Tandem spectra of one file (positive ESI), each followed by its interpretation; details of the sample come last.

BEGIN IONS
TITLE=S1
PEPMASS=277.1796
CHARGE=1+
79.0548 114 C6H7+
81.0705 157 C6H9+
93.0702 211 C7H9+
95.0862 181 C7H11+
97.0651 134 C6H9O+
107.0860 181 C8H11+
109.0650 303 C7H9O+
121.1014 450 C9H13+
123.0805 440 C8H11O+
135.1168 175 C10H15+
139.1119 158
165.0913 190
173.1324 123
213.1641 234 C16H21+ loss of CH2O2 + H2O
231.1389 230 C15H19O2+ loss of C2H6O
231.1740 608 C16H23O+ loss of CH2O2
259.1329 174
277.1797 999 C17H25O3+ (precursor)
END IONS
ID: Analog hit: pinusolidic acid | C=C1CCC2C(C)(C(=O)O)CCCC2(C)C1CCC1=CCOC1=O | [M+H]+ | delta -56.0262 | -C3H4O. (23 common, 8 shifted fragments) Formula C17H24O3, [M+H]+. The link is tentative. Observed at 4.6 min.

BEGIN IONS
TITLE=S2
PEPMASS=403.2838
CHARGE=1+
81.0706 222 C6H9+
93.0704 185 C7H9+
95.0861 301 C7H11+
105.0705 199 C8H9+
107.0861 278 C8H11+
109.1016 190 C8H13+
119.0859 238 C9H11+
121.1013 255 C9H13+
133.1014 226 C10H13+
135.1172 181 C10H15+
145.1013 189 C11H13+
157.1015 156 C12H13+
159.1172 295 C12H15+
171.1171 157 C13H15+
349.2531 367 C25H33O+ loss of 3 H2O
367.2631 768 C25H35O2+ loss of 2 H2O
368.2678 191
385.2752 999 C25H37O3+ loss of H2O
END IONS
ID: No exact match. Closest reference: Gitoxigenin, CC12CCC(O)CC1CCC1C2CCC2(C)C(C3=CC(=O)OC3)C(O)CC12O ([M+H-H2O]+ 373.2373), shifted by +30.0470 (+C2H6). 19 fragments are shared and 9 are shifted. That gives C25H39O4+. Treat the relationship as a lead only. Observed at 4.6 min.

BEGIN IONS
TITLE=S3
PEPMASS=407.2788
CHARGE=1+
81.0705 212 C6H9+
95.0858 252 C7H11+
107.0858 150 C8H11+
109.1015 145 C8H13+
121.1014 140 C9H13+
145.1014 238 C11H13+
147.1166 152 C11H15+
159.1173 152 C12H15+
199.1481 156 C15H19+
213.1635 234 C16H21+
243.1374 356
307.2416 426 C23H31+
325.2520 174 C23H33O+ loss of CH6O4
335.2362 259 C24H31O+ loss of H8O4
353.2472 999 C24H33O2+ loss of 3 H2O
354.2501 142
371.2571 385
389.2688 210 C24H37O4+ loss of H2O
END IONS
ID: [M+H]+ of 3-alpha-7-beta-12-keto (C24H38O5); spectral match. OC1CCC2(C)C(C1)CC(O)C1C2CC(=O)C2(C)C(C(C)CCC(=O)O)CCC12 Stereochemistry is not determined. Class: Lipids and lipid-like molecules > Steroids and steroid derivatives. Observed at 4.6 min.

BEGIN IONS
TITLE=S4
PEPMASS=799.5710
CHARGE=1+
95.0861 53 C7H11+
105.0703 60 C8H9+
121.1014 57 C9H13+
133.1009 51 C10H13+
145.1015 75 C11H13+
147.1169 101 C11H15+
159.1168 211 C12H15+
161.1325 82 C12H17+
173.1323 68 C13H17+
199.1479 72 C15H19+
213.1637 62 C16H21+
319.2423 76 C24H31+
337.2525 159 C24H33O+
355.2631 999 C24H35O2+
356.2668 116
373.2738 508 C24H37O3+
374.2772 62
391.2859 116 C24H39O4+
END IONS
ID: The ion is C48H79O9+. Another ion of the same compound would help confirm this. Observed at 4.7 min.

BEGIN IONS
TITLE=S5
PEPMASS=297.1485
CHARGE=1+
81.0705 155 C6H9+
99.0809 627 C6H11O+
195.0806 48 C14H11O+
199.0754 253 C13H11O2+ loss of C6H10O
209.0961 51 C15H13O+ loss of C4H8O2
211.0753 406 C14H11O2+ loss of C5H10O
219.0804 93 C16H11O+ loss of C3H10O2
221.0961 44 C16H13O+ loss of C3H8O2
223.0752 206 C15H11O2+ loss of C4H10O
225.0908 50 C15H13O2+ loss of C4H8O
237.0909 999 C16H13O2+ loss of C3H8O
238.0951 100
250.0984 55
251.1062 68 C17H15O2+ loss of C2H6O
261.1272 69 C19H17O+ loss of 2 H2O
279.1378 609 C19H19O2+ loss of H2O
280.1419 70
297.1488 689 C19H21O3+ (precursor)
END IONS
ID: The ion is C19H21O3+. Observed at 5.2 min.

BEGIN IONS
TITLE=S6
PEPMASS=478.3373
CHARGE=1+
60.0452 225 C2H6NO+
74.0607 190 C3H8NO+
81.0703 177 C6H9+
84.0451 207 C4H6NO+
86.0606 328 C4H8NO+
95.0860 151 C7H11+
97.0289 195 C5H5O2+
109.1016 138 C8H13+
126.0557 111 C6H8NO2+
188.0918 134 C8H14NO4+
206.1024 999 C8H16NO5+
322.2739 133
340.2869 283
424.3042 155
442.3136 384
460.3258 782 C24H46NO7+ loss of H2O
461.3284 147
478.3395 459 C24H48NO8+ (precursor)
END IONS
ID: Likely formula C24H47NO8 ([M+H]+, ion C24H48NO8+). Observed at 5.2 min.

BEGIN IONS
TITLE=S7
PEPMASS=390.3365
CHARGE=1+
58.0659 206 C3H8N+
81.0705 21 C6H9+
91.0547 529 C7H7+
95.0860 32 C7H11+
107.0859 21 C8H11+
119.0857 37 C9H11+
126.0221 46
147.1167 27 C11H15+
157.1010 21 C12H13+
175.1117 23 C12H15O+
298.2739 248 C18H36NO2+ loss of C7H8
299.2762 22
336.2409 25
353.2471 34
354.2511 37
355.2617 32
372.2595 32
390.3365 999 C25H44NO2+ (precursor)
END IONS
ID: Likely formula C25H44NO2 ([M]+, ion C25H44NO2+). Class: Benzene and substituted derivatives. Observed at 5.5 min.
Chance of each structure for C25H44NO2 [M]+: 20% C[N+](C)(CCCCCCCCCCCCCCCC(=O)O)Cc1ccccc1 (in silico); 3% COC(=O)CCCCCCCCCCCCCC[N+](C)(C)Cc1ccccc1 (in silico); 77% not listed

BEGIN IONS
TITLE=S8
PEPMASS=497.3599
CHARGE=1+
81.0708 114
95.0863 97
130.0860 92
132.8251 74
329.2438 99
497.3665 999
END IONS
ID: No annotation. Observed at 5.9 min.

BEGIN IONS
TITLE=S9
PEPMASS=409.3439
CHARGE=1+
81.0705 77 C6H9+
84.0814 999 C5H10N+
93.0703 27 C7H9+
95.0862 67 C7H11+
107.0862 46 C8H11+
109.1016 70 C8H13+
121.1012 38 C9H13+
129.1026 29 C6H13N2O+
130.0862 97 C6H12NO2+
135.1170 45 C10H15+
147.1138 48 C6H15N2O2+
149.0961 235 C10H13O+
149.1324 33
159.1168 57 C12H15+
185.1322 37
187.1480 29 C14H19+
189.1284 31 C13H17O+
346.3104 67 C23H40NO+ loss of CH5NO2
END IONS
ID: [M+H]+ of C24H44N2O3. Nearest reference: FA 18:2 amide of lysine; the fit is partial. Compound class: N-acyl amide. Observed at 5.9 min.

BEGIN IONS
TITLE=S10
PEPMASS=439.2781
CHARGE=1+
81.0703 107 C6H9+
95.0860 132 C7H11+
107.0856 97 C8H11+
109.1014 117 C8H13+
119.0858 63 C9H11+
121.1010 115 C9H13+
128.0321 196 C3H7NNaO3+
135.1164 92 C10H15+
147.1167 89 C11H15+
149.0960 59 C10H13O+
159.1174 55 C12H15+
161.1322 64 C12H17+
165.0904 67 C10H13O2+
217.1945 58 C16H25+
352.2463 236 C18H35NNaO4+ loss of C3H5NO2
389.1638 67
421.2659 95
439.2761 999 C21H40N2NaO6+ (precursor)
END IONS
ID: Likely formula C21H40N2O6 ([M+Na]+, ion C21H40N2NaO6+). Class: Carboxylic acids and derivatives. Observed at 6.0 min.
Chance of each structure for C21H40N2O6 [M+Na]+: 9% CCCCCCCCCCCCCC(O)CC(=O)NCC(=O)NC(CO)C(=O)O (in silico); 7% CC(C)CCCCCCCCCCC(O)CC(=O)NCC(=O)NC(CO)C(=O)O (in silico); 84% not listed

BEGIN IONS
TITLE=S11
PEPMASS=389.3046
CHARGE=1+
81.0705 502 C6H9+
93.0706 197 C7H9+
95.0864 242 C7H11+
107.0865 193 C8H11+
109.1021 227 C8H13+
115.0760 195 C6H11O2+
121.1017 183 C9H13+
133.1021 172 C10H13+
135.1169 411 C10H15+
147.1170 273 C11H15+
149.1334 241 C11H17+
161.1323 538 C12H17+
175.1481 353 C13H19+
189.1648 191 C14H21+
201.1647 174 C15H21+
235.1698 198 C15H23O2+
339.2686 226 C24H35O+ loss of CH6O2
371.2940 999 C25H39O2+ loss of H2O
END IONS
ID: The ion is C25H41O3+. Class: Steroids and steroid derivatives. Observed at 6.1 min.
Chance of each structure for C25H42O4 [M+H-H2O]+: 23% Methyl Deoxycholate, COC(=O)CCC(C)C1CCC2C3CCC4CC(O)CCC4(C)C3CC(O)C12C; 3% COC1CCC2(C)C(CCC3C2CC(O)C2(C)C(C(C)CCC(=O)O)CCC32)C1; 74% not listed

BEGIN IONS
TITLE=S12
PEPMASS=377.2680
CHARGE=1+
73.9973 55
138.0473 61
151.0754 999 C9H11O2+
191.1072 207 C12H15O2+
201.1636 72 C15H21+
359.2579 83 C23H35O3+ loss of H2O
374.0972 71
377.2650 222 C23H37O4+ (precursor)
END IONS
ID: The ion is C23H37O4+. Class: Benzopyrans. Observed at 6.8 min.

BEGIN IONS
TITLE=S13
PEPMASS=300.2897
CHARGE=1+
57.0706 72 C4H9+
69.0706 173 C5H9+
86.0971 184 C5H12N+
95.0860 60 C7H11+
104.1074 999 C5H14NO+
109.1014 118 C8H13+
123.1171 86 C9H15+
131.0860 53
133.1013 84 C10H13+
145.1012 149
146.1042 54
147.1168 58 C11H15+
173.1326 61
199.1486 61
253.1960 77
254.1983 83
255.2112 161
300.2910 144 C18H38NO2+ (precursor)
END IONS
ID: Likely formula C18H37NO2 ([M+H]+, ion C18H38NO2+). Observed at 6.8 min.

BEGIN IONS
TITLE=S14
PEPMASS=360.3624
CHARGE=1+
58.0658 72 C3H8N+
89.9344 29
91.0546 52 C7H7+
103.9664 32
119.0857 999 C9H11+
240.2689 174 C16H34N+
360.3622 440 C25H46N+ (precursor)
END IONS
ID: The ion is C25H46N+. Class: Benzene and substituted derivatives. Observed at 7.3 min.

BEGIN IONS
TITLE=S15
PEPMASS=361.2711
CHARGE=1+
91.0549 66 C7H7+
119.0857 118 C9H11+
195.1113 73
335.9974 72
361.2715 999 C21H38NaO3+ (precursor)
END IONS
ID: The ion is C21H38NaO3+. Another ion of the same compound would help confirm this. Observed at 7.7 min.

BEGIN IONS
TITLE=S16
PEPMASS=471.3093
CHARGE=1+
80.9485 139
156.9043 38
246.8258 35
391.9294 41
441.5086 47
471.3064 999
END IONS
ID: No confident match or formula. Observed at 7.9 min.

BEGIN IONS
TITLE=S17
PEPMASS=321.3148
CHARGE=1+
55.0550 234 C4H7+
57.0707 158 C4H9+
67.0549 209 C5H7+
69.0705 480 C5H9+
71.0862 122 C5H11+
81.0706 425 C6H9+
83.0860 555 C6H11+
93.0703 108 C7H9+
95.0860 574 C7H11+
97.1017 438 C7H13+
109.1016 264 C8H13+
111.1171 254 C8H15+
121.1013 161 C9H13+
123.1168 155 C9H15+
135.1168 202 C10H15+
184.8896 136
303.3046 209 C22H39+ loss of H2O
321.3143 999 C22H41O+ (precursor)
END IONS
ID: The ion is C22H41O+. Class: Fatty Acyls. Observed at 9.0 min.

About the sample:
Organism or sample type: Rattus norvegicus
Mass spectrometer: Q Exactive
Sample metadata: time: time point 2; strain: Sprague Dawley; treatment: prebiotic diet (GOS and polydextrose); material: feces; method: C18 reverse phase, positive mode, Q Exactive; latitude and longitude as deposited: 42.06 N, 87.67 W; extract: methanol-water methanol-water (1:1)
Study: ONR Primary - Stool and Plasma
